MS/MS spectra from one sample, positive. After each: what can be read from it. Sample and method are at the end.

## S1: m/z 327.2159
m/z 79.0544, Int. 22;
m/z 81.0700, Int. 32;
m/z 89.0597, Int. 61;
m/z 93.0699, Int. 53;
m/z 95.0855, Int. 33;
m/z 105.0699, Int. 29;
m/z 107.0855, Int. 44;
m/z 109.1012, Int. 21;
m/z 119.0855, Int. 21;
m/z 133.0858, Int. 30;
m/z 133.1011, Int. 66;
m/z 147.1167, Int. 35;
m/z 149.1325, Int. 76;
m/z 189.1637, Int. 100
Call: Ion C18H31O5+, likely [M+H]+ of C18H30O5; structure open. Class: Prenol lipids. It comes off at 5.7 min.
Annotated peaks: 189.1637: C14H21+ (C4H10O5 lost); 149.1325: C11H17+ (C7H14O5 lost); 147.1167: C11H15+ (C7H16O5 lost); 119.0855: C9H11+; 109.1012: C8H13+; 107.0855: C8H11+; 105.0699: C8H9+; 95.0855: C7H11+; 93.0699: C7H9+; 81.0700: C6H9+; 79.0544: C6H7+

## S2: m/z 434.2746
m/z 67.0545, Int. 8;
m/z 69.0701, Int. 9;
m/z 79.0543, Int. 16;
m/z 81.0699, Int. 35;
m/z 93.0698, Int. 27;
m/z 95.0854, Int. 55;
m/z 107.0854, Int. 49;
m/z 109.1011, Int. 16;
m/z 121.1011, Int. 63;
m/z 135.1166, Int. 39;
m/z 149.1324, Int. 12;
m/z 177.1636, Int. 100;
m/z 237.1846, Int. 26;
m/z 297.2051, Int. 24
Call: Ion C21H40NO8+, likely [M+NH4]+ of C21H36O8; structure open. Class: Carboxylic acids and derivatives. It comes off at 6.0 min.
Annotated peaks: 297.2051: C17H29O4+ (C4H11NO4 lost); 237.1846: C15H25O2+ (C6H15NO6 lost); 177.1636: C13H21+; 149.1324: C11H17+; 135.1166: C10H15+; 121.1011: C9H13+; 109.1011: C8H13+; 107.0854: C8H11+; 95.0854: C7H11+; 93.0698: C7H9+; 81.0699: C6H9+; 79.0543: C6H7+; 69.0701: C5H9+; 67.0545: C5H7+

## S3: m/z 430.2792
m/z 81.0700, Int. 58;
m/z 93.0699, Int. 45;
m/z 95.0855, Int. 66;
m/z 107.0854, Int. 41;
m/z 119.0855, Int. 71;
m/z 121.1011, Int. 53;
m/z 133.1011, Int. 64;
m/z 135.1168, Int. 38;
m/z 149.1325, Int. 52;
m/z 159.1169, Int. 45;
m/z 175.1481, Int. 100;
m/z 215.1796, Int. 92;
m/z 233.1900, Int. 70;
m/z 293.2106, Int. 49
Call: Ion formula C22H40NO7+; adduct and structure open. It comes off at 5.8 min.
Annotated peaks: 293.2106: C18H29O3+ (C4H11NO4 lost); 233.1900: C16H25O+ (C6H15NO6 lost); 215.1796: C16H23+; 175.1481: C13H19+; 159.1169: C12H15+; 149.1325: C11H17+; 135.1168: C10H15+; 121.1011: C9H13+; 119.0855: C9H11+; 107.0854: C8H11+; 95.0855: C7H11+; 93.0699: C7H9+; 81.0700: C6H9+

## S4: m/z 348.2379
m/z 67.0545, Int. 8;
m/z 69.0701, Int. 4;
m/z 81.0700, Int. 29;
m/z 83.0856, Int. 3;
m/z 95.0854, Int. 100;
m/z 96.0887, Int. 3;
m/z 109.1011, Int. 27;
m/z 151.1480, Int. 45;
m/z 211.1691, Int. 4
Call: Ion formula C17H34NO6+; adduct and structure open. It comes off at 5.8 min.
Annotated peaks: 151.1480: C11H19+ (C6H15NO6 lost); 109.1011: C8H13+; 95.0854: C7H11+; 81.0700: C6H9+; 67.0545: C5H7+

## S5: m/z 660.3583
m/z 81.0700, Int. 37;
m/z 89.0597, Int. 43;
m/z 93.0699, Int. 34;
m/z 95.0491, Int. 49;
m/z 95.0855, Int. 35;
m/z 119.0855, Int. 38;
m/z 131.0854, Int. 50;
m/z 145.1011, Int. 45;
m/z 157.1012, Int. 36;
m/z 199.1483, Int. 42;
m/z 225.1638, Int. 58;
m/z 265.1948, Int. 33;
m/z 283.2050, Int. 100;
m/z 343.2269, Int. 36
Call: Ion C32H54NO13+, likely [M+NH4]+ of C32H50O13; structure open. Class: Prenol lipids. It comes off at 5.9 min.
Annotated peaks: 343.2269: C22H31O3+; 283.2050: C20H27O+; 265.1948: C20H25+; 225.1638: C17H21+; 199.1483: C15H19+; 157.1012: C12H13+; 145.1011: C11H13+; 131.0854: C10H11+; 119.0855: C9H11+; 95.0855: C7H11+; 95.0491: C6H7O+; 93.0699: C7H9+; 89.0597: C4H9O2+; 81.0700: C6H9+

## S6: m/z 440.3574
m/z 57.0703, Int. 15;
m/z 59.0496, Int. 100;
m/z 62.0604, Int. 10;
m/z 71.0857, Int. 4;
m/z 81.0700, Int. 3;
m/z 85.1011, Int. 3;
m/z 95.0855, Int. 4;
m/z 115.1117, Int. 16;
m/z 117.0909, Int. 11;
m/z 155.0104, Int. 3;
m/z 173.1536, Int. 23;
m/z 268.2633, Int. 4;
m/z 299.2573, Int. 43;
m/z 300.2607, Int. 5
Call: Ion C22H50NO7+, likely [M+NH4]+ of C22H46O7; structure open. Class: Organooxygen compounds. It comes off at 5.8 min.
Annotated peaks: 173.1536: C10H21O2+; 117.0909: C6H13O2+; 115.1117: C7H15O+; 95.0855: C7H11+; 71.0857: C5H11+; 59.0496: C3H7O+; 57.0703: C4H9+
Possible structures for C22H46O7 [M+NH4]+ (probability): CCCCOCC(C)OCC(C)OCC(C)OCC(C)OCC(C)OCC(C)O 0.09; CCCCOC(C)COC(C)COC(C)COC(C)COC(C)COC(C)CO 0.07; none of these 0.84

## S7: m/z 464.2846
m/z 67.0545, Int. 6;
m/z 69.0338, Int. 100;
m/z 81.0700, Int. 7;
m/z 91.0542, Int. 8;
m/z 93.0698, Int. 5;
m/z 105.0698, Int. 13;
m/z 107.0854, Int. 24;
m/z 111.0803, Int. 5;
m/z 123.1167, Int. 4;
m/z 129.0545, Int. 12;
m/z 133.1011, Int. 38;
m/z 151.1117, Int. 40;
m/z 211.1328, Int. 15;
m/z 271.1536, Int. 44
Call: Ion C22H42NO9+, likely [M+NH4]+ of C22H38O9; structure open. It comes off at 5.9 min.
Annotated peaks: 271.1536: C14H23O5+ (C8H19NO4 lost); 211.1328: C12H19O3+; 151.1117: C10H15O+; 129.0545: C6H9O3+; 123.1167: C9H15+; 111.0803: C7H11O+; 107.0854: C8H11+; 105.0698: C8H9+; 93.0698: C7H9+; 91.0542: C7H7+; 81.0700: C6H9+; 69.0338: C4H5O+; 67.0545: C5H7+

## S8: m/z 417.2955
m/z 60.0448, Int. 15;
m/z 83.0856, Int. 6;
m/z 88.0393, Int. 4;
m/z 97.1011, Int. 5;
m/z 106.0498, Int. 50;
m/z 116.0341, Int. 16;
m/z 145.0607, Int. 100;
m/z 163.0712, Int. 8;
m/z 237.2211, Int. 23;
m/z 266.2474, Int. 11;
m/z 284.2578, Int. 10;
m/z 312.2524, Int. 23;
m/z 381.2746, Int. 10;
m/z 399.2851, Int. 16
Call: Ion C21H41N2O6+, likely [M+H]+ of C21H40N2O6; structure open. Class: Carboxylic acids and derivatives. It comes off at 6.0 min.
Annotated peaks: 399.2851: C21H39N2O5+ (H2O lost); 381.2746: C21H37N2O4+ (2 H2O lost); 312.2524: C18H34NO3+ (C3H7NO3 lost); 284.2578: C17H34NO2+ (C4H7NO4 lost); 266.2474: C17H32NO+ (C4H9NO5 lost); 237.2211: C16H29O+ (C5H12N2O5 lost); 163.0712: C5H11N2O4+; 145.0607: C5H9N2O3+; 116.0341: C4H6NO3+; 106.0498: C3H8NO3+; 97.1011: C7H13+; 88.0393: C3H6NO2+; 83.0856: C6H11+; 60.0448: C2H6NO+
Possible structures for C21H40N2O6 [M+H]+ (probability): CCCCCCCCCCCCCC(O)CC(=O)NCC(=O)NC(CO)C(=O)O (in silico) 0.15; CC(C)CCCCCCCCCCC(O)CC(=O)NCC(=O)NC(CO)C(=O)O (in silico) 0.06; none of these 0.79

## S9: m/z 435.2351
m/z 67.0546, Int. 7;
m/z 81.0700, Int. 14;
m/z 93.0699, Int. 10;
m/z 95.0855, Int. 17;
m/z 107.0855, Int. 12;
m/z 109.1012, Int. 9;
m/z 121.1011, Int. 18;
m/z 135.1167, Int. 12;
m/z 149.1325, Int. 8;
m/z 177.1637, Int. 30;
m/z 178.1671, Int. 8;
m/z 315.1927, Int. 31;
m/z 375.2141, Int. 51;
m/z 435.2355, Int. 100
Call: Ion C22H36NaO7+, likely [M+Na]+ of C22H36O7; structure open. It comes off at 5.8 min.
Annotated peaks: 435.2355: C22H36NaO7+ precursor; 375.2141: C20H32NaO5+ (C2H4O2 lost); 315.1927: C18H28NaO3+ (C4H8O4 lost); 177.1637: C13H21+; 149.1325: C11H17+; 135.1167: C10H15+; 121.1011: C9H13+; 109.1012: C8H13+; 107.0855: C8H11+; 95.0855: C7H11+; 93.0699: C7H9+; 81.0700: C6H9+; 67.0546: C5H7+

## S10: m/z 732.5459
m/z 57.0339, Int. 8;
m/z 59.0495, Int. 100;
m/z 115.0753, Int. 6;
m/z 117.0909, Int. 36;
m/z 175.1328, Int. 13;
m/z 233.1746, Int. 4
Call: [M+NH4]+ of C36H74O13: PPG (12), CC(O)COC(C)COC(C)COC(C)COC(C)COC(C)COC(C)COC(C)COC(C)COC(C)COC(C)COC(C)CO. Class: Organooxygen compounds. It comes off at 5.8 min.
Annotated peaks: 233.1746: C12H25O4+; 175.1328: C9H19O3+; 117.0909: C6H13O2+; 115.0753: C6H11O2+; 59.0495: C3H7O+; 57.0339: C3H5O+
Possible structures for C36H74O13 [M+NH4]+ (probability): PPG (12), CC(O)COC(C)COC(C)COC(C)COC(C)COC(C)COC(C)COC(C)COC(C)COC(C)COC(C)COC(C)CO 0.95; none of these 0.05

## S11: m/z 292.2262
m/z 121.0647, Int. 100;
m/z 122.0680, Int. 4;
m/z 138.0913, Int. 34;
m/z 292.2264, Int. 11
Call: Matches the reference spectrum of N-[2-(4-hydroxyphenyl)ethyl]decanamide. Formula C18H29NO2, ion [M+H]+, structure CCCCCCCCCC(=O)NCCc1ccc(O)cc1. Class: Phenols. It comes off at 5.8 min.
Annotated peaks: 292.2264: C18H30NO2+ precursor; 138.0913: C8H12NO+ from *NCCc1ccc(O)cc1; 121.0647: C8H9O+ from *CCc1ccc(O)cc1

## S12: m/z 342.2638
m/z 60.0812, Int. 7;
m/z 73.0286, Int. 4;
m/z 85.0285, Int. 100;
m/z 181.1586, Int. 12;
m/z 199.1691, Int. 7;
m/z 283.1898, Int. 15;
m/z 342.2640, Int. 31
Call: acylcarnitine; CAR 12:1; C19H35NO4; [M+H]+. It comes off at 5.7 min.
Annotated peaks: 342.2640: C19H36NO4+ precursor; 283.1898: C16H27O4+ (C3H9N lost); 199.1691: C12H23O2+ (C7H13NO2 lost); 181.1586: C12H21O+ (C7H15NO3 lost); 85.0285: C4H5O2+; 60.0812: C3H10N+

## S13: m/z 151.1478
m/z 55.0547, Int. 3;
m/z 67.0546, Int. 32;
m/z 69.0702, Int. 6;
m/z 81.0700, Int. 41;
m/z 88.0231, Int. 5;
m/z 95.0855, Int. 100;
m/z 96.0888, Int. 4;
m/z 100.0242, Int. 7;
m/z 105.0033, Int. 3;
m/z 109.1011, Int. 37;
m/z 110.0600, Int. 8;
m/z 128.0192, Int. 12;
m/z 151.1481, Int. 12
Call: Ion formula C11H19+; adduct and structure open. It comes off at 5.8 min.
Annotated peaks: 151.1481: C11H19+ precursor; 109.1011: C8H13+ (C3H6 lost); 95.0855: C7H11+ (C4H8 lost); 81.0700: C6H9+ (C5H10 lost); 69.0702: C5H9+ (C6H10 lost); 67.0546: C5H7+ (C6H12 lost)

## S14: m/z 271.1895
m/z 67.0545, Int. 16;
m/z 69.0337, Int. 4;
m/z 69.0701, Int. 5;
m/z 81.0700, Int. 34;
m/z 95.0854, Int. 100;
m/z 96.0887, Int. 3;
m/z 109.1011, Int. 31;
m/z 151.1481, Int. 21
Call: Ion C15H27O4+, likely [M+H]+ of C15H26O4; structure open. It comes off at 5.8 min.
Annotated peaks: 151.1481: C11H19+ (C4H8O4 lost); 109.1011: C8H13+ (C7H14O4 lost); 95.0854: C7H11+ (C8H16O4 lost); 81.0700: C6H9+ (C9H18O4 lost); 69.0701: C5H9+; 67.0545: C5H7+

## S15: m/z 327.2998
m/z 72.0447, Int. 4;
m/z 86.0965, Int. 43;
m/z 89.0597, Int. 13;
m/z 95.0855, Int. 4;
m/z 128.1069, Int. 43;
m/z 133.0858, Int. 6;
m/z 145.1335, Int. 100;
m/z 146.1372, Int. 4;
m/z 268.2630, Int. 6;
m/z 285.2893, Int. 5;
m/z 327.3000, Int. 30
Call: Ion C19H39N2O2+, likely [M+H]+ of C19H38N2O2; structure open. Class: Carboximidic acids and derivatives. It comes off at 5.9 min.
Annotated peaks: 327.3000: C19H39N2O2+ precursor; 285.2893: C17H37N2O+ (C2H2O lost); 268.2630: C17H34NO+ (C2H5NO lost); 145.1335: C7H17N2O+ (C12H22O lost); 128.1069: C7H14NO+ (C12H25NO lost); 86.0965: C5H12N+; 72.0447: C3H6NO+
Possible structures for C19H38N2O2 [M+H]+ (probability): CCCCCCCCCCCC(=O)NCCCCCNC(C)=O (in silico) 0.20; none of these 0.80

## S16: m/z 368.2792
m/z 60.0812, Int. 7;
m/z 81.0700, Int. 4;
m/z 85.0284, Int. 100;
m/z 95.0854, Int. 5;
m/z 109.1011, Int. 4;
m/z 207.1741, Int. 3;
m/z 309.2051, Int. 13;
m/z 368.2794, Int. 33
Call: Lipid: CAR 14:2 (C21H37NO4, [M+H]+). Double-bond position and branching are not determined. It comes off at 6.0 min.
Annotated peaks: 368.2794: C21H38NO4+ precursor; 309.2051: C18H29O4+ (C3H9N lost); 95.0854: C7H11+; 85.0284: C4H5O2+; 81.0700: C6H9+; 60.0812: C3H10N+

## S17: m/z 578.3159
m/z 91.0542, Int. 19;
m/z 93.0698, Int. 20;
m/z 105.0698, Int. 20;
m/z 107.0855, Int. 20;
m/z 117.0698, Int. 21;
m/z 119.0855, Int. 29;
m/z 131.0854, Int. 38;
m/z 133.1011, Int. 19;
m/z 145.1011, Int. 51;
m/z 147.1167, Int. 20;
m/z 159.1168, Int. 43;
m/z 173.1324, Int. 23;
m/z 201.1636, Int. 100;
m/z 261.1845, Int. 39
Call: Ion C27H48NO12+, likely [M+NH4]+ of C27H44O12; structure open. It comes off at 5.8 min.
Annotated peaks: 261.1845: C17H25O2+; 201.1636: C15H21+; 173.1324: C13H17+; 159.1168: C12H15+; 147.1167: C11H15+; 145.1011: C11H13+; 131.0854: C10H11+; 119.0855: C9H11+; 117.0698: C9H9+; 107.0855: C8H11+; 105.0698: C8H9+; 93.0698: C7H9+; 91.0542: C7H7+

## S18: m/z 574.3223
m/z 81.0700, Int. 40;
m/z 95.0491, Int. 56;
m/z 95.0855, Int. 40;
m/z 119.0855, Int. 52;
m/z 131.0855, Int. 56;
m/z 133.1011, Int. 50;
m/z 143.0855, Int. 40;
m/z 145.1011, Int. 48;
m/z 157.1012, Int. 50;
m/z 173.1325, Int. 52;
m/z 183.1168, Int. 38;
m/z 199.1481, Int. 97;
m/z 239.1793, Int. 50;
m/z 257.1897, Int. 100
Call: Ion C28H48NO11+, likely [M+NH4]+ of C28H44O11; structure open. It comes off at 5.7 min.
Annotated peaks: 257.1897: C18H25O+; 239.1793: C18H23+; 199.1481: C15H19+; 183.1168: C14H15+; 173.1325: C13H17+; 157.1012: C12H13+; 145.1011: C11H13+; 143.0855: C11H11+; 131.0855: C10H11+; 119.0855: C9H11+; 95.0855: C7H11+; 95.0491: C6H7O+; 81.0700: C6H9+

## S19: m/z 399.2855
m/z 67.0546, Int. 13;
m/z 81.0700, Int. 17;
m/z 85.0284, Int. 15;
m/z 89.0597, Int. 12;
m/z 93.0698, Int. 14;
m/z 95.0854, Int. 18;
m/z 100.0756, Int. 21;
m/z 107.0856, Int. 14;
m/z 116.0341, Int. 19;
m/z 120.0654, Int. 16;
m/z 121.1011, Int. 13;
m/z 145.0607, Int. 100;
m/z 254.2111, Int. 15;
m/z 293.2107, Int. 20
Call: Best ion formula, uncertain: C21H39N2O5+. It comes off at 6.0 min.
Annotated peaks: 293.2107: C18H29O3+ (C3H10N2O2 lost); 254.2111: C15H28NO2+ (C6H11NO3 lost); 145.0607: C5H9N2O3+; 121.1011: C9H13+; 120.0654: C4H10NO3+; 116.0341: C4H6NO3+; 107.0856: C8H11+; 100.0756: C5H10NO+; 95.0854: C7H11+; 93.0698: C7H9+; 85.0284: C4H5O2+; 81.0700: C6H9+; 67.0546: C5H7+

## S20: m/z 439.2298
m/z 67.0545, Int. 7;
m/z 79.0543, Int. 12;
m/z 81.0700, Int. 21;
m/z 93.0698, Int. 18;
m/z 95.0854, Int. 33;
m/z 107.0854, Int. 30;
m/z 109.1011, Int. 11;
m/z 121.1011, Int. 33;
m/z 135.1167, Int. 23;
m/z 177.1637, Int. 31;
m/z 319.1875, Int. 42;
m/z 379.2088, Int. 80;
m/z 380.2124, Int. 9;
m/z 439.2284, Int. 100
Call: Ion C21H36NaO8+, likely [M+Na]+ of C21H36O8; structure open. Class: Carboxylic acids and derivatives. It comes off at 6.0 min.
Annotated peaks: 439.2284: C21H36NaO8+ precursor; 379.2088: C19H32NaO6+ (C2H4O2 lost); 319.1875: C17H28NaO4+ (C4H8O4 lost); 177.1637: C13H21+; 135.1167: C10H15+; 121.1011: C9H13+; 109.1011: C8H13+; 107.0854: C8H11+; 95.0854: C7H11+; 93.0698: C7H9+; 81.0700: C6H9+; 79.0543: C6H7+; 67.0545: C5H7+

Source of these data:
Organism or sample type: Homo sapiens
MS platform: Q Exactive
Study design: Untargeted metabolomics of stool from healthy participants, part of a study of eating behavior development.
Material: stool
Clinical group: healthy
Extract: ethanol-water (9:1)
Method: C18 RP-UHPLC, Q Exactive, positive mode
Study: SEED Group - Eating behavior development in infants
